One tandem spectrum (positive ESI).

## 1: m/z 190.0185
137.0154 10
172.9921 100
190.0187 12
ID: Composition C8H10Cl2N+; not identified further. Eluted at 3.9 min.
Annotated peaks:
  172.9921: C8H7Cl2+
  190.0187: precursor

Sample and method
Source given for the study: environmental samples
Instrument: Q Exactive
This injection: extract: solid phase extraction (PPL), methanol; setting: oxycline; material: dissolved organic matter from seawater (PPL extract); method: C18 reverse phase, Q Exactive, positive ESI
Dataset: Lab ETNP 2017 and 2018
